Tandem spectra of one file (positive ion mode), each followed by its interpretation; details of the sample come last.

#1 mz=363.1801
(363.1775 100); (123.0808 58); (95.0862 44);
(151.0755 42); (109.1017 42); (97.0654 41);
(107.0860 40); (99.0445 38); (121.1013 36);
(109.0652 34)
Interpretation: Composition C20H27O6+; not identified further. Estimated probability 1.00. RT = 582 s.
Peak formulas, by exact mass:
  95.0862 = C7H11+
  97.0654 = C6H9O+
  99.0445 = C5H7O2+
  107.0860 = C8H11+
  109.0652 = C7H9O+
  109.1017 = C8H13+
  151.0755 = C9H11O2+
  363.1775 = C20H27O6+ (precursor)

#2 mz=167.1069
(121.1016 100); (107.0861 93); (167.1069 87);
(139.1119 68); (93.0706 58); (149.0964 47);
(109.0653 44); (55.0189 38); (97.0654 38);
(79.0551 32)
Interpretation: Composition C10H15O2+; not identified further. Estimated probability 1.00. RT = 589 s.
Peak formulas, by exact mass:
  55.0189 = C3H3O+
  79.0551 = C6H7+ loss of C4H8O2
  93.0706 = C7H9+ loss of C3H6O2
  97.0654 = C6H9O+ loss of C4H6O
  107.0861 = C8H11+ loss of C2H4O2
  109.0653 = C7H9O+ loss of C3H6O
  139.1119 = C9H15O+ loss of CO
  149.0964 = C10H13O+ loss of H2O
  167.1069 = C10H15O2+ (precursor)

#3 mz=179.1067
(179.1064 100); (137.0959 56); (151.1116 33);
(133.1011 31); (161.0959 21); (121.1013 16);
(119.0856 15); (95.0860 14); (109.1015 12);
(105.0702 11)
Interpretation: Composition C11H15O2+; not identified further. Class: Organooxygen compounds. Estimated probability 1.00. RT = 583 s.
Peak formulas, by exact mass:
  95.0860 = C7H11+ loss of C4H4O2
  105.0702 = C8H9+ loss of C3H6O2
  109.1015 = C8H13+ loss of C3H2O2
  119.0856 = C9H11+ loss of C2H4O2
  151.1116 = C10H15O+ loss of CO
  161.0959 = C11H13O+ loss of H2O
  179.1064 = C11H15O2+ (precursor)

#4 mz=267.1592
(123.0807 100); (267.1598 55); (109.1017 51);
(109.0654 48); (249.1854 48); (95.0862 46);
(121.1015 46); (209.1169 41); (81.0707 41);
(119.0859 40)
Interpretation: Composition C15H23O4+; not identified further. Estimated probability 1.00. RT = 585 s.
Peak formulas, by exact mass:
  81.0707 = C6H9+
  95.0862 = C7H11+
  109.0654 = C7H9O+
  109.1017 = C8H13+
  119.0859 = C9H11+
  209.1169 = C12H17O3+ loss of C3H6O
  267.1598 = C15H23O4+ (precursor)

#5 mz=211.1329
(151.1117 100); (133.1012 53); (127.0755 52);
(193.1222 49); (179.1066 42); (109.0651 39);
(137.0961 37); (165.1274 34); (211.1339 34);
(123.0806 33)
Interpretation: Composition C12H19O3+; not identified further. Estimated probability 1.00. RT = 578 s.
Peak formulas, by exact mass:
  109.0651 = C7H9O+
  127.0755 = C7H11O2+ loss of C5H8O
  151.1117 = C10H15O+ loss of C2H4O2
  165.1274 = C11H17O+ loss of CH2O2
  179.1066 = C11H15O2+ loss of CH4O
  193.1222 = C12H17O2+ loss of H2O
  211.1339 = C12H19O3+ (precursor)

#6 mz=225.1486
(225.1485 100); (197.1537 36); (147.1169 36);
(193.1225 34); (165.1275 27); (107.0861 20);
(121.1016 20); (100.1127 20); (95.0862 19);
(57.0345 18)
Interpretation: Composition C13H21O3+; not identified further. Estimated probability 1.00. RT = 586 s.
Peak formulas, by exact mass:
  57.0345 = C3H5O+
  95.0862 = C7H11+
  107.0861 = C8H11+
  147.1169 = C11H15+ loss of C2H6O3
  165.1275 = C11H17O+ loss of C2H4O2
  193.1225 = C12H17O2+ loss of CH4O
  197.1537 = C12H21O2+ loss of CO
  225.1485 = C13H21O3+ (precursor)
Possible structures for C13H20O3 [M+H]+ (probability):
  Methyl jasmonate, CCC=CCC1C(=O)CCC1CC(=O)OC: 19%
  something else: 81%

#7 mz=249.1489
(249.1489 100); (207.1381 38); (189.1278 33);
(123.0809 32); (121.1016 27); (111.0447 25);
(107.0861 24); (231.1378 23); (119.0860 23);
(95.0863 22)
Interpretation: Composition C15H21O3+; not identified further. Estimated probability 1.00. RT = 588 s.
Peak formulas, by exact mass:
  95.0863 = C7H11+
  107.0861 = C8H11+
  111.0447 = C6H7O2+
  119.0860 = C9H11+
  189.1278 = C13H17O+ loss of C2H4O2
  207.1381 = C13H19O2+ loss of C2H2O
  231.1378 = C15H19O2+ loss of H2O
  249.1489 = C15H21O3+ (precursor)

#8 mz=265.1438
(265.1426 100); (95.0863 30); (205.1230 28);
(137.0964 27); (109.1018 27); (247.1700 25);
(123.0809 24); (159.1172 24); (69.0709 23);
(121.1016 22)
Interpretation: Composition C15H21O4+; not identified further. Estimated probability 0.99. RT = 589 s.
Peak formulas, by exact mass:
  69.0709 = C5H9+
  95.0863 = C7H11+
  109.1018 = C8H13+
  159.1172 = C12H15+
  205.1230 = C13H17O2+ loss of C2H4O2
  265.1426 = C15H21O4+ (precursor)

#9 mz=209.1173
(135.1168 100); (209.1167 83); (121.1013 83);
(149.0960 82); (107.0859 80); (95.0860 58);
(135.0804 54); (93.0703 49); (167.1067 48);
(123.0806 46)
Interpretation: Composition C12H17O3+; not identified further. Estimated probability 1.00. RT = 578 s.
Peak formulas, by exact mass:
  93.0703 = C7H9+
  95.0860 = C7H11+
  107.0859 = C8H11+
  135.0804 = C9H11O+ loss of C3H6O2
  135.1168 = C10H15+ loss of C2H2O3
  149.0960 = C10H13O+ loss of C2H4O2
  167.1067 = C10H15O2+ loss of C2H2O
  209.1167 = C12H17O3+ (precursor)

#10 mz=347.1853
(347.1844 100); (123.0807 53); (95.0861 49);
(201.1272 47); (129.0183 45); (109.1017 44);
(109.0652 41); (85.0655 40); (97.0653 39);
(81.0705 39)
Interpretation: Composition C20H27O5+; not identified further. Estimated probability 1.00. RT = 581 s.
Peak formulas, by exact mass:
  81.0705 = C6H9+
  85.0655 = C5H9O+
  95.0861 = C7H11+
  97.0653 = C6H9O+
  109.0652 = C7H9O+
  109.1017 = C8H13+
  129.0183 = C5H5O4+
  201.1272 = C14H17O+
  347.1844 = C20H27O5+ (precursor)

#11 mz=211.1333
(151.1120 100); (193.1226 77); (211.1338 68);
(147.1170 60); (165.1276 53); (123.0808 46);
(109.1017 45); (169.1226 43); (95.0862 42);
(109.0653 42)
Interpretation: C12H19O3+; most likely C12H18O3 as [M+H]+. No structure assigned. Estimated probability 0.83. RT = 589 s.
Peak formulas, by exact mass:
  95.0862 = C7H11+
  109.0653 = C7H9O+
  109.1017 = C8H13+
  147.1170 = C11H15+ loss of CH2O2 + H2O
  151.1120 = C10H15O+ loss of C2H4O2
  165.1276 = C11H17O+ loss of CH2O2
  169.1226 = C10H17O2+ loss of C2H2O
  193.1226 = C12H17O2+ loss of H2O
  211.1338 = C12H19O3+ (precursor)

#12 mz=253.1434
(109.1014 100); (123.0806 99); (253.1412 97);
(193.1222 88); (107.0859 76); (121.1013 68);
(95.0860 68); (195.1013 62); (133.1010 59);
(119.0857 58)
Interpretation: Composition C14H21O4+; not identified further. Estimated probability 0.99. RT = 584 s.
Peak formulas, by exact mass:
  95.0860 = C7H11+
  107.0859 = C8H11+
  109.1014 = C8H13+
  119.0857 = C9H11+
  193.1222 = C12H17O2+ loss of C2H4O2
  195.1013 = C11H15O3+ loss of C3H6O

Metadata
Listed for the study as a whole: Synechococcus, environmental samples
Mass spectrometer: Q Exactive
Run details: method: Pos mode, MS2
Project: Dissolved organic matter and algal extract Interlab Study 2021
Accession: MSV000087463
